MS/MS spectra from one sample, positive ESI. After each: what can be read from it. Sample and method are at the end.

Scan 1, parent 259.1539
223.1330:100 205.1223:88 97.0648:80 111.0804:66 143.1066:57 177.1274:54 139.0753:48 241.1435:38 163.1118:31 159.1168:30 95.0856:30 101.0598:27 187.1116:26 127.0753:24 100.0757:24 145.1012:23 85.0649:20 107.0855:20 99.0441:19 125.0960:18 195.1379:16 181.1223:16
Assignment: Ion formula C13H23O5+; adduct and structure open. Confidence 0.99. Eluted at 2.1 min.
Assigned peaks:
85.0649 C5H9O+
95.0856 C7H11+
97.0648 C6H9O+
99.0441 C5H7O2+
101.0598 C5H9O2+
107.0855 C8H11+
111.0804 C7H11O+
125.0960 C8H13O+
127.0753 C7H11O2+
139.0753 C8H11O2+
143.1066 C8H15O2+
145.1012 C11H13+
159.1168 C12H15+
163.1118 C11H15O+ (C2H8O4 lost)
177.1274 C12H17O+ (CH6O4 lost)
181.1223 C11H17O2+ (C2H6O3 lost)
187.1116 C13H15O+ (H8O4 lost)
195.1379 C12H19O2+ (CH2O2 + H2O lost)
205.1223 C13H17O2+ (3 H2O lost)
223.1330 C13H19O3+ (2 H2O lost)
241.1435 C13H21O4+ (H2O lost)

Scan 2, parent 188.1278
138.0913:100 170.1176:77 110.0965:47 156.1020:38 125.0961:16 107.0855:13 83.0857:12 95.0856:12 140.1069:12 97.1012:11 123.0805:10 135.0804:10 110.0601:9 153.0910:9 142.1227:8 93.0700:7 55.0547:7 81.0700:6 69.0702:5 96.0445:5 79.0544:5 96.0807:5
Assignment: Ion C9H18NO3+, likely [M+H]+ of C9H17NO3; structure open. Confidence 0.96. Eluted at 2.1 min.
Assigned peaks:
55.0547 C4H7+
69.0702 C5H9+
79.0544 C6H7+
81.0700 C6H9+
83.0857 C6H11+
93.0700 C7H9+ (C2H9NO3 lost)
95.0856 C7H11+ (C2H7NO3 lost)
96.0445 C5H6NO+ (C4H12O2 lost)
96.0807 C6H10N+ (C3H8O3 lost)
97.1012 C7H13+ (C2H5NO3 lost)
107.0855 C8H11+ (CH7NO3 lost)
110.0601 C6H8NO+ (C3H10O2 lost)
110.0965 C7H12N+ (C2H6O3 lost)
123.0805 C8H11O+ (CH7NO2 lost)
125.0961 C8H13O+ (CH5NO2 lost)
135.0804 C9H11O+ (2 H2O + NH3 lost)
138.0913 C8H12NO+ (CH6O2 lost)
140.1069 C8H14NO+ (CH4O2 lost)
142.1227 C8H16NO+ (CH2O2 lost)
153.0910 C9H13O2+ (H2O + NH3 lost)
156.1020 C8H14NO2+ (CH4O lost)
170.1176 C9H16NO2+ (H2O lost)

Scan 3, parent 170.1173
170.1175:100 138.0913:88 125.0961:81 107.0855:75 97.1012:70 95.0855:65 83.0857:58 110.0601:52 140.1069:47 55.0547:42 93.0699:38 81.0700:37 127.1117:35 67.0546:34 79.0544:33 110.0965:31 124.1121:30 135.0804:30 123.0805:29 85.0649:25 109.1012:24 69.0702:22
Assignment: Ion formula C9H16NO2+; adduct and structure open. Confidence 1.00. Eluted at 2.1 min.
Assigned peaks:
55.0547 C4H7+
67.0546 C5H7+
69.0702 C5H9+
79.0544 C6H7+ (C3H9NO2 lost)
81.0700 C6H9+ (C3H7NO2 lost)
83.0857 C6H11+ (C3H5NO2 lost)
85.0649 C5H9O+ (C4H7NO lost)
93.0699 C7H9+ (C2H7NO2 lost)
95.0855 C7H11+ (C2H5NO2 lost)
97.1012 C7H13+ (C2H3NO2 lost)
107.0855 C8H11+ (CH5NO2 lost)
109.1012 C8H13+ (CH3NO2 lost)
110.0601 C6H8NO+ (C3H8O lost)
110.0965 C7H12N+ (C2H4O2 lost)
123.0805 C8H11O+ (CH5NO lost)
124.1121 C8H14N+ (CH2O2 lost)
125.0961 C8H13O+ (CH3NO lost)
127.1117 C8H15O+ (HNCO lost)
135.0804 C9H11O+ (H2O + NH3 lost)
138.0913 C8H12NO+ (CH4O lost)
140.1069 C8H14NO+ (CH2O lost)
170.1175 precursor

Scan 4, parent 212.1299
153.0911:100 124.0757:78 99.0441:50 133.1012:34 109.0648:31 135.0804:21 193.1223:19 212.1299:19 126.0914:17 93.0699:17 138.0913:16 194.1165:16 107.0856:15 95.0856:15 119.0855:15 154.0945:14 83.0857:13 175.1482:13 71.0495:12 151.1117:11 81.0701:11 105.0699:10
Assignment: Ion formula C11H18NO3+; adduct and structure open. Confidence 0.99. Eluted at 2.1 min.
Assigned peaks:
71.0495 C4H7O+
81.0701 C6H9+
83.0857 C6H11+
93.0699 C7H9+
95.0856 C7H11+
99.0441 C5H7O2+
105.0699 C8H9+
107.0856 C8H11+
109.0648 C7H9O+
119.0855 C9H11+ (C2H7NO3 lost)
124.0757 C7H10NO+ (C4H8O2 lost)
126.0914 C7H12NO+ (C4H6O2 lost)
135.0804 C9H11O+ (C2H7NO2 lost)
138.0913 C8H12NO+ (C3H6O2 lost)
151.1117 C10H15O+ (CH3NO2 lost)
153.0911 C9H13O2+ (C2H5NO lost)
194.1165 C11H16NO2+ (H2O lost)
212.1299 precursor

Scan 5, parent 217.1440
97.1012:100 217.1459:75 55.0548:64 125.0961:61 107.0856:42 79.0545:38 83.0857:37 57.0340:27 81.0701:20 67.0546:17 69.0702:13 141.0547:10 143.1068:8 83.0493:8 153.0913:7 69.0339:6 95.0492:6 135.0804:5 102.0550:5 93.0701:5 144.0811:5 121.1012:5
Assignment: Unknown. Eluted at 2.1 min.

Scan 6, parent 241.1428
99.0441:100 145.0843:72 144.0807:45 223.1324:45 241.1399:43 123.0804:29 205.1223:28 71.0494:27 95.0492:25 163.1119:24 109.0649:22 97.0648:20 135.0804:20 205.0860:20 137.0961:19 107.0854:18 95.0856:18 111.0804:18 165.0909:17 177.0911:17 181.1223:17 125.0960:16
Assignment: Ion formula C13H21O4+; adduct and structure open. Confidence 0.99. Eluted at 2.1 min.
Candidates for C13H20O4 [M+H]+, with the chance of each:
tridecane-2,5,8,11-tetrone, CCC(=O)CCC(=O)CCC(=O)CCC(C)=O: 0.10
tridecane-2,5,8,12-tetrone, CC(=O)CCCC(=O)CCC(=O)CCC(C)=O: 0.06
tridecane-2,5,9,12-tetrone, CC(=O)CCC(=O)CCCC(=O)CCC(C)=O: 0.06
something else: 0.78
Assigned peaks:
71.0494 C4H7O+
95.0492 C6H7O+
95.0856 C7H11+
97.0648 C6H9O+
99.0441 C5H7O2+
107.0854 C8H11+
109.0649 C7H9O+
111.0804 C7H11O+
123.0804 C8H11O+
125.0960 C8H13O+
135.0804 C9H11O+
137.0961 C9H13O+
163.1119 C11H15O+ (C2H6O3 lost)
165.0909 C10H13O2+ (C3H8O2 lost)
177.0911 C11H13O2+ (C2H8O2 lost)
181.1223 C11H17O2+ (C2H4O2 lost)
205.1223 C13H17O2+ (2 H2O lost)
223.1324 C13H19O3+ (H2O lost)

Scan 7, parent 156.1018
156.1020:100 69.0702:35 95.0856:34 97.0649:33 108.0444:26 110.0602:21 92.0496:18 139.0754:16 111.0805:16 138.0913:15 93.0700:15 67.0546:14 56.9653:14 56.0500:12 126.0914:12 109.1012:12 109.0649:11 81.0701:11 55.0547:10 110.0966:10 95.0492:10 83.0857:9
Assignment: Ion formula C8H14NO2+; adduct and structure open. Confidence 0.99. Eluted at 2.2 min.
Assigned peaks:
55.0547 C4H7+
56.0500 C3H6N+
67.0546 C5H7+ (C3H7NO2 lost)
69.0702 C5H9+ (C3H5NO2 lost)
81.0701 C6H9+ (C2H5NO2 lost)
83.0857 C6H11+ (C2H3NO2 lost)
92.0496 C6H6N+ (C2H8O2 lost)
93.0700 C7H9+ (CH5NO2 lost)
95.0492 C6H7O+ (C2H7NO lost)
95.0856 C7H11+ (CH3NO2 lost)
97.0649 C6H9O+ (C2H5NO lost)
108.0444 C6H6NO+ (C2H8O lost)
109.0649 C7H9O+ (CH5NO lost)
110.0602 C6H8NO+ (C2H6O lost)
110.0966 C7H12N+ (CH2O2 lost)
111.0805 C7H11O+ (CH3NO lost)
126.0914 C7H12NO+ (CH2O lost)
138.0913 C8H12NO+ (H2O lost)
139.0754 C8H11O2+ (NH3 lost)
156.1020 precursor

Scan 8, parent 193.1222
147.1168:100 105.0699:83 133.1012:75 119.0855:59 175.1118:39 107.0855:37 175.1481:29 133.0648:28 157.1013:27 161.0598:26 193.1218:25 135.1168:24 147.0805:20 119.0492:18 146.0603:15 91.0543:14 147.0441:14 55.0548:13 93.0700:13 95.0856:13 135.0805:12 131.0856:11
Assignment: Ion formula C12H17O2+; adduct and structure open. Confidence 1.00. Eluted at 2.2 min.
Assigned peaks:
55.0548 C4H7+
91.0543 C7H7+
93.0700 C7H9+
95.0856 C7H11+ (C5H6O2 lost)
105.0699 C8H9+ (C4H8O2 lost)
107.0855 C8H11+ (C4H6O2 lost)
119.0492 C8H7O+ (C4H10O lost)
119.0855 C9H11+ (C3H6O2 lost)
131.0856 C10H11+ (C2H6O2 lost)
133.0648 C9H9O+ (C3H8O lost)
135.0805 C9H11O+ (C3H6O lost)
147.0805 C10H11O+ (C2H6O lost)
147.1168 C11H15+ (CH2O2 lost)
157.1013 C12H13+ (2 H2O lost)
175.1118 C12H15O+ (H2O lost)
193.1218 precursor

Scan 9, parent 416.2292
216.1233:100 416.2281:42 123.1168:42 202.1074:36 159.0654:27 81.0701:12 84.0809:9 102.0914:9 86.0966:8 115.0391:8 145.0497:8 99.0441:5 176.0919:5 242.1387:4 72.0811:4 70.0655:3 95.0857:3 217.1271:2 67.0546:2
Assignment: Ion C20H34NO8+, likely [M+H]+ of C20H33NO8; structure open. Confidence 0.95. Eluted at 2.2 min.
Assigned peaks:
81.0701 C6H9+
84.0809 C5H10N+
86.0966 C5H12N+
99.0441 C5H7O2+
102.0914 C5H12NO+
115.0391 C5H7O3+
123.1168 C9H15+
145.0497 C6H9O4+
159.0654 C7H11O4+
176.0919 C7H14NO4+
202.1074 C9H16NO4+
216.1233 C10H18NO4+
242.1387 C12H20NO4+
416.2281 precursor

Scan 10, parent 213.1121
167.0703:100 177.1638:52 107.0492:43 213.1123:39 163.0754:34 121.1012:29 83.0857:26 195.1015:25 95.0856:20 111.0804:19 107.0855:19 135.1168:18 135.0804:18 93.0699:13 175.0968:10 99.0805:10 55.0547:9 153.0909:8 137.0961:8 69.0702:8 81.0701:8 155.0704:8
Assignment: Ion C11H17O4+, likely [M+H]+ of C11H16O4; structure open. Confidence 0.92. Eluted at 2.2 min.
Candidates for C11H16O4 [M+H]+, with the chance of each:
4-(3-hydroxypropyl)-2,6-dimethoxyphenol, COc1cc(CCCO)cc(OC)c1O: 0.26
something else: 0.74
Assigned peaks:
55.0547 C4H7+
69.0702 C5H9+
81.0701 C6H9+
83.0857 C6H11+
93.0699 C7H9+
95.0856 C7H11+
99.0805 C6H11O+
107.0492 C7H7O+
107.0855 C8H11+
111.0804 C7H11O+
135.0804 C9H11O+ (C2H6O3 lost)
137.0961 C9H13O+ (C2H4O3 lost)
153.0909 C9H13O2+ (C2H4O2 lost)
155.0704 C8H11O3+ (C3H6O lost)
163.0754 C10H11O2+ (CH6O2 lost)
167.0703 C9H11O3+ (C2H6O lost)
175.0968 C8H15O4+ (C3H2 lost)
195.1015 C11H15O3+ (H2O lost)
213.1123 precursor

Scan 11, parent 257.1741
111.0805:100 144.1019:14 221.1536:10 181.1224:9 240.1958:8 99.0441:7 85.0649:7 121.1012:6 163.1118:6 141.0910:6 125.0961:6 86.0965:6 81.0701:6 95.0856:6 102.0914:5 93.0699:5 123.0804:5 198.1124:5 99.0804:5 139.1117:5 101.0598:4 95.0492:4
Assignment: Ion formula C14H25O4+; adduct and structure open. Confidence 0.99. Eluted at 2.2 min.
Assigned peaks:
81.0701 C6H9+
85.0649 C5H9O+
93.0699 C7H9+
95.0492 C6H7O+
95.0856 C7H11+
99.0441 C5H7O2+
99.0804 C6H11O+
101.0598 C5H9O2+
111.0805 C7H11O+
123.0804 C8H11O+
125.0961 C8H13O+
139.1117 C9H15O+
141.0910 C8H13O2+
163.1118 C11H15O+ (C3H10O3 lost)
181.1224 C11H17O2+ (C3H8O2 lost)
221.1536 C14H21O2+ (2 H2O lost)

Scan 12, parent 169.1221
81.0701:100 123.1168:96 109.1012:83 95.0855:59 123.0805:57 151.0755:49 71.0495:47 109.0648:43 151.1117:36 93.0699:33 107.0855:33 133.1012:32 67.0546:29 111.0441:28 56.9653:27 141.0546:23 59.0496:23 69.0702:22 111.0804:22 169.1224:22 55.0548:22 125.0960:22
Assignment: Ion formula C10H17O2+; adduct and structure open. Confidence 1.00. Eluted at 2.2 min.
Assigned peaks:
55.0548 C4H7+
59.0496 C3H7O+
67.0546 C5H7+
69.0702 C5H9+
71.0495 C4H7O+ (C6H10O lost)
81.0701 C6H9+ (C4H8O2 lost)
93.0699 C7H9+ (C3H8O2 lost)
95.0855 C7H11+ (C3H6O2 lost)
107.0855 C8H11+ (C2H6O2 lost)
109.0648 C7H9O+ (C3H8O lost)
109.1012 C8H13+ (C2H4O2 lost)
111.0441 C6H7O2+ (C4H10 lost)
111.0804 C7H11O+ (C3H6O lost)
123.0805 C8H11O+ (C2H6O lost)
123.1168 C9H15+ (CH2O2 lost)
125.0960 C8H13O+ (C2H4O lost)
151.1117 C10H15O+ (H2O lost)
169.1224 precursor

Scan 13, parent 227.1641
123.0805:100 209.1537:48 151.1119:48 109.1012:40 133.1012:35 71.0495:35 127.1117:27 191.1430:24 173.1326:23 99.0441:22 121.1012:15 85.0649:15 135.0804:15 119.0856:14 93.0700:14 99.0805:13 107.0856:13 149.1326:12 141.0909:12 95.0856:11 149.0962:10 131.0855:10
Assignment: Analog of 7-methylidene-10-oxo-4-propan-2-ylundec-5-enoic acid (C=C(C=CC(CCC(=O)O)C(C)C)CCC(C)=O); mass difference -26.0157, -C2H2. That gives C13H22O3 ([M+H]+). The scaffold is a hypothesis. Eluted at 2.2 min.
Assigned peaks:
71.0495 C4H7O+
85.0649 C5H9O+
93.0700 C7H9+
95.0856 C7H11+
99.0441 C5H7O2+
107.0856 C8H11+
109.1012 C8H13+
119.0856 C9H11+
123.0805 C8H11O+
127.1117 C8H15O+
131.0855 C10H11+ (C3H12O3 lost)
141.0909 C8H13O2+ (C5H10O lost)
149.0962 C10H13O+ (C3H10O2 lost)
149.1326 C11H17+ (C2H6O3 lost)
151.1119 C10H15O+ (C3H8O2 lost)
173.1326 C13H17+ (3 H2O lost)
191.1430 C13H19O+ (2 H2O lost)
209.1537 C13H21O2+ (H2O lost)

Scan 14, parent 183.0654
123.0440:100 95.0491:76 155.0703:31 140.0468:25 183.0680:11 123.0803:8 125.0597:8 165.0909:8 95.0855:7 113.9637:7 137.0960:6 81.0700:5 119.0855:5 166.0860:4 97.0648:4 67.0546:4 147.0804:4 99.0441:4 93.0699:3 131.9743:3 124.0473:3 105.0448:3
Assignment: Ion C9H11O4+, likely [M+H]+ of C9H10O4; structure open. Confidence 0.96. Eluted at 2.2 min.
Candidates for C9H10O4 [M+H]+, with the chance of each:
Syringaldehyde, COc1cc(C=O)cc(OC)c1O: 0.28
5-hydroxy-2,4-dimethoxybenzaldehyde, COc1cc(OC)c(C=O)cc1O: 0.03
4-hydroxy-2,5-dimethoxybenzaldehyde, COc1cc(C=O)c(OC)cc1O: 0.03
something else: 0.66
Assigned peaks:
81.0700 C6H9+
95.0491 C6H7O+ (C3H4O3 lost)
95.0855 C7H11+ (C2O4 lost)
123.0440 C7H7O2+ (C2H4O2 lost)
125.0597 C7H9O2+ (C2H2O2 lost)
140.0468 C7H8O3+•
155.0703 C8H11O3+ (CO lost)

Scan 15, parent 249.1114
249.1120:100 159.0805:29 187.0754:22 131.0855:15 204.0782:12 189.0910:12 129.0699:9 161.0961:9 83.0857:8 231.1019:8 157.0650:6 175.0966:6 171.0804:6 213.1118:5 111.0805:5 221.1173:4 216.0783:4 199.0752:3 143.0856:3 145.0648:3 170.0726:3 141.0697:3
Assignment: Ion formula C14H17O4+; adduct and structure open. Confidence 1.00. Eluted at 2.2 min.
Assigned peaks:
83.0857 C6H11+
111.0805 C7H11O+
129.0699 C10H9+
131.0855 C10H11+
141.0697 C11H9+
143.0856 C11H11+
145.0648 C10H9O+
157.0650 C11H9O+ (C3H8O3 lost)
159.0805 C11H11O+ (C3H6O3 lost)
161.0961 C11H13O+ (C3H4O3 lost)
170.0726 C12H10O+•
171.0804 C12H11O+ (C2H6O3 lost)
187.0754 C12H11O2+ (C2H6O2 lost)
189.0910 C12H13O2+ (C2H4O2 lost)
199.0752 C13H11O2+ (CH6O2 lost)
204.0782 C12H12O3+•
216.0783 C13H12O3+•
221.1173 C13H17O3+ (CO lost)
231.1019 C14H15O3+ (H2O lost)
249.1120 precursor

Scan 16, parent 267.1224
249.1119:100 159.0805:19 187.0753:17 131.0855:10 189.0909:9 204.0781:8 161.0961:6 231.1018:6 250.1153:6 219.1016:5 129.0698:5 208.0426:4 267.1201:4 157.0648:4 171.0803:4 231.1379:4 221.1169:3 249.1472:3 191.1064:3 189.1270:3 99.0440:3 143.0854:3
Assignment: Ion C14H19O5+, likely [M+H]+ of C14H18O5; structure open. Confidence 0.94. Eluted at 2.3 min.
Assigned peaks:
129.0698 C10H9+
131.0855 C10H11+
159.0805 C11H11O+
161.0961 C11H13O+
187.0753 C12H11O2+ (C2H8O3 lost)
189.0909 C12H13O2+ (C2H6O3 lost)
219.1016 C13H15O3+ (CH4O2 lost)
231.1018 C14H15O3+ (2 H2O lost)
249.1119 C14H17O4+ (H2O lost)
267.1201 precursor

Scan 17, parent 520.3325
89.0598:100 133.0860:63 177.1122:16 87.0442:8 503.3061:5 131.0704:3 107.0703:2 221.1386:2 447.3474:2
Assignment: C22H46O12, seen as [M+NH4]+. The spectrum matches undecaethylene glycol, OCCOCCOCCOCCOCCOCCOCCOCCOCCOCCOCCO (MSI level 2). A positional isomer or stereoisomer could give the same spectrum. Belongs to Organic oxygen compounds > Organooxygen compounds. Eluted at 2.3 min.
Assigned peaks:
87.0442 C4H7O2+
89.0598 C4H9O2+ from *CCOCCO
131.0704 C6H11O3+
177.1122 C8H17O4+ from *CCOCCOCCOCCO
221.1386 C10H21O5+ from *CCOCCOCCOCCOCCO
503.3061 C22H47O12+ (NH3 lost)

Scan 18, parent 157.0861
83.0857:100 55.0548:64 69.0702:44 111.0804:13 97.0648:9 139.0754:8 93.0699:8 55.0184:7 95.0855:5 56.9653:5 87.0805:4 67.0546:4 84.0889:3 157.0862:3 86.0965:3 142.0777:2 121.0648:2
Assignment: Ion formula C8H13O3+; adduct and structure open. Confidence 1.00. Eluted at 2.3 min.
Assigned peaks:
55.0184 C3H3O+
55.0548 C4H7+
67.0546 C5H7+ (C3H6O3 lost)
69.0702 C5H9+ (C3H4O3 lost)
83.0857 C6H11+ (C2H2O3 lost)
87.0805 C5H11O+ (C3H2O2 lost)
93.0699 C7H9+ (CH2O2 + H2O lost)
95.0855 C7H11+ (CH2O3 lost)
97.0648 C6H9O+ (C2H4O2 lost)
111.0804 C7H11O+ (CH2O2 lost)
139.0754 C8H11O2+ (H2O lost)
157.0862 precursor

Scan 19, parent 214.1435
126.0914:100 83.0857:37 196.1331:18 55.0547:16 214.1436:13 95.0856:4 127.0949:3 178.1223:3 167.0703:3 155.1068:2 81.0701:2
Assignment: Ion formula C11H20NO3+; adduct and structure open. Confidence 1.00. Eluted at 2.3 min.
Assigned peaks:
55.0547 C4H7+
83.0857 C6H11+
95.0856 C7H11+
126.0914 C7H12NO+ (C4H8O2 lost)
196.1331 C11H18NO2+ (H2O lost)
214.1436 precursor

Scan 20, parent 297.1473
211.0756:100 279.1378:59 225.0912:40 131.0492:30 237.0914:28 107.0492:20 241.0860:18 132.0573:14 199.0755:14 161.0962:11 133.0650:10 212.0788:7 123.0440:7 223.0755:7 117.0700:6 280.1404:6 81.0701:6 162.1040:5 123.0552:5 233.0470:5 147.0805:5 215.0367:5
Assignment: Ion C19H21O3+, likely [M+H]+ of C19H20O3; structure open. Confidence 0.97. Eluted at 2.3 min.
Candidates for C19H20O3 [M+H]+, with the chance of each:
Acerogenin L, O=C1CCCCc2ccc(cc2)Oc2cc(ccc2O)CC1: 0.06
Oc1ccc2cc1Oc1ccc(cc1)CCC(O)CCC=C2 (in silico): 0.04
something else: 0.90
Assigned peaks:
81.0701 C6H9+
107.0492 C7H7O+
117.0700 C9H9+
123.0440 C7H7O2+
131.0492 C9H7O+
132.0573 C9H8O+•
133.0650 C9H9O+
147.0805 C10H11O+
161.0962 C11H13O+
199.0755 C13H11O2+ (C6H10O lost)
211.0756 C14H11O2+ (C5H10O lost)
223.0755 C15H11O2+ (C4H10O lost)
225.0912 C15H13O2+ (C4H8O lost)
237.0914 C16H13O2+ (C3H8O lost)
241.0860 C15H13O3+ (C4H8 lost)
279.1378 C19H19O2+ (H2O lost)

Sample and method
Source: Homo sapiens
Mass spectrometer: Q Exactive
Preparation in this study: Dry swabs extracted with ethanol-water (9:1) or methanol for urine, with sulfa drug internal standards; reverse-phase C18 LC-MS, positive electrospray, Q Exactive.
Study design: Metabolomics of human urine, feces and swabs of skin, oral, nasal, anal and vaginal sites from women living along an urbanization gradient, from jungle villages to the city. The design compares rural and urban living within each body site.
Run details: method: C18 positive ESI, Q Exactive; material: feces; clinical group: healthy; extract: ethanol-water (9:1)
Dataset: Amerindians UrbanizationGradient
Tags: feces, urine, skin, urban
MassIVE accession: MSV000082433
